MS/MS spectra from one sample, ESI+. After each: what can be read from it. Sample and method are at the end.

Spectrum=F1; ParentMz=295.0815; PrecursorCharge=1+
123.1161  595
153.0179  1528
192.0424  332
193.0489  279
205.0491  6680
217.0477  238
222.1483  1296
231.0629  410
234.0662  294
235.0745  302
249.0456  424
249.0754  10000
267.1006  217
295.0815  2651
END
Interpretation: C14H15O7+; most likely C14H14O7 as [M+H]+. No structure assigned. Likely class: Benzopyrans. It comes off at 9.9 min.
Annotated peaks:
- 153.0179 = C7H5O4+
- 205.0491 = C11H9O4+
- 249.0754 = C13H13O5+
- 295.0815 = precursor
Ranked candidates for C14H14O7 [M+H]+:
- O=C(O)C(O)CCCc1cc(=O)c2c(O)cc(O)cc2o1 (in silico): 0.15
- none of these: 0.85

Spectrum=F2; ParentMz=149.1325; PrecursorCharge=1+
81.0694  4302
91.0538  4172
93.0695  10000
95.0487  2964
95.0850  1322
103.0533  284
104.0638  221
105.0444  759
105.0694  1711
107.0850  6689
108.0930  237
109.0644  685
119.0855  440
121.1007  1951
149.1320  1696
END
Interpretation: The ion is C11H17+. It comes off at 9.9 min.
Annotated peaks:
- 81.0694 = C6H9+
- 91.0538 = C7H7+
- 93.0695 = C7H9+
- 95.0850 = C7H11+
- 105.0694 = C8H9+
- 107.0850 = C8H11+
- 119.0855 = C9H11+
- 121.1007 = C9H13+
- 149.1320 = precursor

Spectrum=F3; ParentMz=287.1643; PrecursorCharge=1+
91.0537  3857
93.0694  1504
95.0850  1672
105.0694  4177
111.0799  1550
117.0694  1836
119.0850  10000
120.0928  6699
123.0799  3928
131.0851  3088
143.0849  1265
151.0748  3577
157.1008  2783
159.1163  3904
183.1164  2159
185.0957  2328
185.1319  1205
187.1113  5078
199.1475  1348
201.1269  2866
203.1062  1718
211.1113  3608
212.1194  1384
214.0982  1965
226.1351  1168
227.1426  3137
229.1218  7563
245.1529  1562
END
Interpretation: The ion is C18H23O3+. It comes off at 9.9 min.
Annotated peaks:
- 91.0537 = C7H7+
- 93.0694 = C7H9+
- 95.0850 = C7H11+
- 105.0694 = C8H9+
- 111.0799 = C7H11O+
- 117.0694 = C9H9+
- 119.0850 = C9H11+
- 120.0928 = C9H12+•
- 123.0799 = C8H11O+
- 131.0851 = C10H11+
- 143.0849 = C11H11+
- 151.0748 = C9H11O2+
- 157.1008 = C12H13+
- 159.1163 = C12H15+
- 183.1164 = C14H15+
- 185.0957 = C13H13O+
- 185.1319 = C14H17+
- 187.1113 = C13H15O+
- 199.1475 = C15H19+
- 201.1269 = C14H17O+
- 203.1062 = C13H15O2+
- 211.1113 = C15H15O+
- 212.1194 = C15H16O+•
- 214.0982 = C14H14O2+•
- 226.1351 = C16H18O+•
- 227.1426 = C16H19O+
- 229.1218 = C15H17O2+
- 245.1529 = C16H21O2+

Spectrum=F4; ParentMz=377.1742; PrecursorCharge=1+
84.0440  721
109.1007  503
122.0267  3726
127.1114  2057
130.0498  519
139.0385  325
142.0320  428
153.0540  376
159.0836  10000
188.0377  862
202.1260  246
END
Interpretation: C16H29N2O6S+; most likely C16H28N2O6S as [M+H]+. No structure assigned. It comes off at 10.0 min.
Annotated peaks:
- 84.0440 = C4H6NO+
- 109.1007 = C8H13+
- 122.0267 = C3H8NO2S+
- 127.1114 = C8H15O+
- 130.0498 = C5H8NO3+
- 142.0320 = C6H8NOS+
- 159.0836 = C8H15OS+
- 188.0377 = C7H10NO3S+

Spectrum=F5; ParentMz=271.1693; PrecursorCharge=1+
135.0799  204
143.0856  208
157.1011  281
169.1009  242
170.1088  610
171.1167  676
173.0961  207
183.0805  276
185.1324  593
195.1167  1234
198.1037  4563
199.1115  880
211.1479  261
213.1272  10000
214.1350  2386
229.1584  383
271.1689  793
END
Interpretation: The ion is C18H23O2+. May be an in-source fragment. It comes off at 10.0 min.
Annotated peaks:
- 171.1167 = C13H15+
- 185.1324 = C14H17+
- 195.1167 = C15H15+
- 198.1037 = C14H14O+•
- 199.1115 = C14H15O+
- 213.1272 = C15H17O+
- 214.1350 = C15H18O+•
- 271.1689 = precursor

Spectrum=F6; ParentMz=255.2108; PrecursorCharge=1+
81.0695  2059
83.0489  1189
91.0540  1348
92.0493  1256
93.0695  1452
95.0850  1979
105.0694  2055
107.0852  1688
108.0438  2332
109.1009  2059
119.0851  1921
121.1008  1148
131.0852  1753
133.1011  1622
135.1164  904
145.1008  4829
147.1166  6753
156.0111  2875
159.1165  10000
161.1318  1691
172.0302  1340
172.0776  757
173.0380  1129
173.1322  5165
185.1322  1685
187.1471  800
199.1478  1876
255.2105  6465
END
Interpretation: The ion is C19H27+. Likely class: Steroids and steroid derivatives. It comes off at 10.0 min.
Annotated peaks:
- 81.0695 = C6H9+
- 91.0540 = C7H7+
- 93.0695 = C7H9+
- 95.0850 = C7H11+
- 105.0694 = C8H9+
- 107.0852 = C8H11+
- 109.1009 = C8H13+
- 119.0851 = C9H11+
- 121.1008 = C9H13+
- 131.0852 = C10H11+
- 133.1011 = C10H13+
- 135.1164 = C10H15+
- 145.1008 = C11H13+
- 147.1166 = C11H15+
- 159.1165 = C12H15+
- 161.1318 = C12H17+
- 173.1322 = C13H17+
- 185.1322 = C14H17+
- 187.1471 = C14H19+
- 199.1478 = C15H19+
- 255.2105 = precursor

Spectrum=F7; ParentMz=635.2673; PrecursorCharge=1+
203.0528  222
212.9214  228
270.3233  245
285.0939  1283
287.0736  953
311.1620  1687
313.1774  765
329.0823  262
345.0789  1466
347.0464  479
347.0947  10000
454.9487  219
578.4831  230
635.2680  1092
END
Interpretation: C30H44NaO13+; most likely C30H44O13 as [M+Na]+. No structure assigned. It comes off at 10.0 min.
Annotated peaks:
- 285.0939 = C11H18NaO7+
- 287.0736 = C10H16NaO8+
- 345.0789 = C12H18NaO10+
- 347.0947 = C12H20NaO10+
- 635.2680 = precursor

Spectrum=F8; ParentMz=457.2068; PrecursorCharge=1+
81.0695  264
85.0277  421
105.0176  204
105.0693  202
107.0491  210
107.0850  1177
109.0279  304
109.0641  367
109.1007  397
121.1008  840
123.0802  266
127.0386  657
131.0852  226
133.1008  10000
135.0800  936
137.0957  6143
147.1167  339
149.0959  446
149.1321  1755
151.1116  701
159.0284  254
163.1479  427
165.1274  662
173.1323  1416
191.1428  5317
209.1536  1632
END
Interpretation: The ion is C22H33O10+. It comes off at 10.0 min.
Annotated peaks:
- 85.0277 = C4H5O2+
- 107.0850 = C8H11+
- 121.1008 = C9H13+
- 127.0386 = C6H7O3+
- 133.1008 = C10H13+
- 135.0800 = C9H11O+
- 137.0957 = C9H13O+
- 149.0959 = C10H13O+
- 149.1321 = C11H17+
- 151.1116 = C10H15O+
- 163.1479 = C12H19+
- 165.1274 = C11H17O+
- 173.1323 = C13H17+
- 191.1428 = C13H19O+
- 209.1536 = C13H21O2+

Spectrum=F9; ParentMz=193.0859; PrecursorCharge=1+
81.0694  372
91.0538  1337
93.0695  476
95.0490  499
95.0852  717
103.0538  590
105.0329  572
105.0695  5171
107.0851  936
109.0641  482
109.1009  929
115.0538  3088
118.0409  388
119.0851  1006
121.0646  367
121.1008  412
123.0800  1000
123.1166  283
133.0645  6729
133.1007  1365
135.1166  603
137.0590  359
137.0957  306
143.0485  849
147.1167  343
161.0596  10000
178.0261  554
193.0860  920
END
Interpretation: The ion is C11H13O3+. It comes off at 10.0 min.
Annotated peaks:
- 91.0538 = C7H7+
- 93.0695 = C7H9+
- 95.0490 = C6H7O+
- 95.0852 = C7H11+
- 103.0538 = C8H7+
- 105.0329 = C7H5O+
- 105.0695 = C8H9+
- 107.0851 = C8H11+
- 109.0641 = C7H9O+
- 109.1009 = C8H13+
- 115.0538 = C9H7+
- 119.0851 = C9H11+
- 121.1008 = C9H13+
- 123.0800 = C8H11O+
- 133.0645 = C9H9O+
- 143.0485 = C10H7O+
- 161.0596 = C10H9O2+
- 193.0860 = precursor

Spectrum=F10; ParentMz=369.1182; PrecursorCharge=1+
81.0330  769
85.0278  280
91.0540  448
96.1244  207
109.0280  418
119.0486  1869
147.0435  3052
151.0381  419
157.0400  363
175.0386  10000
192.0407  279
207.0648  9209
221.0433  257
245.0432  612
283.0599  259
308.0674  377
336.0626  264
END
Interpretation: The ion is C17H21O9+. It comes off at 10.0 min.
Annotated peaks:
- 81.0330 = C5H5O+
- 91.0540 = C7H7+
- 109.0280 = C6H5O2+
- 119.0486 = C8H7O+
- 147.0435 = C9H7O2+
- 151.0381 = C8H7O3+
- 175.0386 = C10H7O3+
- 207.0648 = C11H11O4+

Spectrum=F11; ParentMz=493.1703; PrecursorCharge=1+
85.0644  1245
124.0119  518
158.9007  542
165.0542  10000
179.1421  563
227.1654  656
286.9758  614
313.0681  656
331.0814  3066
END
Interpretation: Unassigned. It comes off at 10.1 min.

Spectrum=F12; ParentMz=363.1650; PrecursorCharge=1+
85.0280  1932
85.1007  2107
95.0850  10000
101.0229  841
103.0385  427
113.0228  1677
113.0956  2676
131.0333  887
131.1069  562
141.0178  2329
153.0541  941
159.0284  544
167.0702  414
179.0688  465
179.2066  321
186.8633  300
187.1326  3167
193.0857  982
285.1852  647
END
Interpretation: The ion is C16H27O9+. It comes off at 10.1 min.
Annotated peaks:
- 85.0280 = C4H5O2+
- 85.1007 = C6H13+
- 95.0850 = C7H11+
- 101.0229 = C4H5O3+
- 103.0385 = C4H7O3+
- 113.0228 = C5H5O3+
- 113.0956 = C7H13O+
- 131.0333 = C5H7O4+
- 131.1069 = C7H15O2+
- 141.0178 = C6H5O4+
- 153.0541 = C8H9O3+
- 159.0284 = C6H7O5+
- 167.0702 = C9H11O3+
- 179.0688 = C10H11O3+
- 187.1326 = C10H19O3+
- 193.0857 = C11H13O3+

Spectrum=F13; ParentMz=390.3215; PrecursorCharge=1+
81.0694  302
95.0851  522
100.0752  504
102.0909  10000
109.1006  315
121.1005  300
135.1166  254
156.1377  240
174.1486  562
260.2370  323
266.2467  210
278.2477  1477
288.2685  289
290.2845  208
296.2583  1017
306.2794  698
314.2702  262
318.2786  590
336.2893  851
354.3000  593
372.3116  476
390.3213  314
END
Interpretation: C21H44NO5+; most likely C21H43NO5 as [M+H]+. No structure assigned. It comes off at 10.1 min.
Annotated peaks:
- 95.0851 = C7H11+
- 100.0752 = C5H10NO+
- 102.0909 = C5H12NO+
- 174.1486 = C9H20NO2+
- 278.2477 = C18H32NO+
- 296.2583 = C18H34NO2+
- 318.2786 = C21H36NO+
- 336.2893 = C21H38NO2+
- 354.3000 = C21H40NO3+
- 390.3213 = precursor

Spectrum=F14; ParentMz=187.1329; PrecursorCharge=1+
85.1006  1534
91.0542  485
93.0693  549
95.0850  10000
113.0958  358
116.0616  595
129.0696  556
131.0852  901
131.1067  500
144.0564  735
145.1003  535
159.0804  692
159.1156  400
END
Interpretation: The ion is C10H19O3+. It comes off at 10.1 min.
Annotated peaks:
- 85.1006 = C6H13+
- 91.0542 = C7H7+
- 93.0693 = C7H9+
- 95.0850 = C7H11+
- 131.1067 = C7H15O2+

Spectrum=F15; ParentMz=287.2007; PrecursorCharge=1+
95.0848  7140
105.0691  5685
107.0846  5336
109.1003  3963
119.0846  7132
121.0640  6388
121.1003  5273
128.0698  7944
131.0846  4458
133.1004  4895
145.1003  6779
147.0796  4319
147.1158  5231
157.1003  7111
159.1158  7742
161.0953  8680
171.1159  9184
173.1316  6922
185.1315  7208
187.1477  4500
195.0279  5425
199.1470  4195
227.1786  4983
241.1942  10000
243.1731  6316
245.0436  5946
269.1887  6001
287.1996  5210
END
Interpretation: The ion is C19H27O2+. It comes off at 10.1 min.
Annotated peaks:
- 95.0848 = C7H11+
- 105.0691 = C8H9+
- 107.0846 = C8H11+
- 109.1003 = C8H13+
- 119.0846 = C9H11+
- 121.0640 = C8H9O+
- 121.1003 = C9H13+
- 131.0846 = C10H11+
- 133.1004 = C10H13+
- 145.1003 = C11H13+
- 147.0796 = C10H11O+
- 147.1158 = C11H15+
- 157.1003 = C12H13+
- 159.1158 = C12H15+
- 161.0953 = C11H13O+
- 171.1159 = C13H15+
- 173.1316 = C13H17+
- 185.1315 = C14H17+
- 187.1477 = C14H19+
- 199.1470 = C15H19+
- 227.1786 = C17H23+
- 241.1942 = C18H25+
- 243.1731 = C17H23O+
- 269.1887 = C19H25O+
- 287.1996 = precursor

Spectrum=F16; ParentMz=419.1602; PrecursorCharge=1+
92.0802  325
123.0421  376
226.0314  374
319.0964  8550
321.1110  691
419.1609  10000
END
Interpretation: Unassigned. It comes off at 10.1 min.

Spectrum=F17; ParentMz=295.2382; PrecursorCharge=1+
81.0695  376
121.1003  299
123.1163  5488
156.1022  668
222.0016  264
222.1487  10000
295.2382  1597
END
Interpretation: C17H31N2O2+; most likely C17H30N2O2 as [M+H]+. No structure assigned. It comes off at 10.2 min.
Annotated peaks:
- 123.1163 = C9H15+
- 156.1022 = C8H14NO2+
- 222.1487 = C13H20NO2+
- 295.2382 = precursor
Ranked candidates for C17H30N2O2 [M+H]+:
- CC1(C)CC(N2C(=O)CC(C(C)(C)C)C2=O)CC(C)(C)N1: 0.07
- CCC(C)C1CC(=O)N(C2CC(C)(C)NC(C)(C)C2)C1=O: 0.05
- CCCCC1CC(=O)N(C2CC(C)(C)NC(C)(C)C2)C1=O: 0.04
- CC(C)CC1CC(=O)N(C2CC(C)(C)NC(C)(C)C2)C1=O: 0.03
- none of these: 0.81

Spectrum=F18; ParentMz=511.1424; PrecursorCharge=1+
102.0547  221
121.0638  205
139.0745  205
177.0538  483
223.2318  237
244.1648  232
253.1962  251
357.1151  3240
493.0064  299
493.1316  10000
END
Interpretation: No annotation. It comes off at 10.2 min.

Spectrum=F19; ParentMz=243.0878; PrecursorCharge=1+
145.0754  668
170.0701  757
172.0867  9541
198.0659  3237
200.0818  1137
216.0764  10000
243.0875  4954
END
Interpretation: C12H10N4O2, seen as [M+H]+. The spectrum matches lumichrome, Cc1cc2nc3nc(O)nc(O)c3nc2cc1C (MSI level 2). It comes off at 10.2 min.
Annotated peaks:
- 145.0754 = C9H9N2+
- 170.0701 = C10H8N3+
- 172.0867 = C10H10N3+
- 198.0659 = C11H8N3O+
- 200.0818 = C11H10N3O+
- 216.0764 = C11H10N3O2+
- 243.0875 = precursor

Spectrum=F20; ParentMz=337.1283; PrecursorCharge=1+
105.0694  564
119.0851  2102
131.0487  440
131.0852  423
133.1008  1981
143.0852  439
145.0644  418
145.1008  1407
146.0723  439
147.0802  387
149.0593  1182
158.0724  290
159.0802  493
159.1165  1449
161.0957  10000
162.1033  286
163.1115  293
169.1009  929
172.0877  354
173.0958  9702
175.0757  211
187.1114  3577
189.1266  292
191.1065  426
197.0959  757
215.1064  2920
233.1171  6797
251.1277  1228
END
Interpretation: C17H21O7+; most likely C17H20O7 as [M+H]+. No structure assigned. It comes off at 10.2 min.
Annotated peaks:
- 105.0694 = C8H9+
- 119.0851 = C9H11+
- 131.0487 = C9H7O+
- 131.0852 = C10H11+
- 133.1008 = C10H13+
- 143.0852 = C11H11+
- 145.0644 = C10H9O+
- 145.1008 = C11H13+
- 149.0593 = C9H9O2+
- 159.0802 = C11H11O+
- 159.1165 = C12H15+
- 161.0957 = C11H13O+
- 169.1009 = C13H13+
- 173.0958 = C12H13O+
- 187.1114 = C13H15O+
- 191.1065 = C12H15O2+
- 197.0959 = C14H13O+
- 215.1064 = C14H15O2+
- 233.1171 = C14H17O3+
- 251.1277 = C14H19O4+

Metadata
Sample origin: Sorghum bicolor
Mass spectrometer: Orbitrap Fusion
Preparation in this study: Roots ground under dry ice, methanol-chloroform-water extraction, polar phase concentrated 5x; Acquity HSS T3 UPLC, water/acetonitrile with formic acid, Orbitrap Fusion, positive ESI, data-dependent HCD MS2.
Material: root
Method: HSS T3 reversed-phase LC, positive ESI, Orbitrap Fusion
Strain: accession PI29
Data set: Sorghum Root Metabolomics
MassIVE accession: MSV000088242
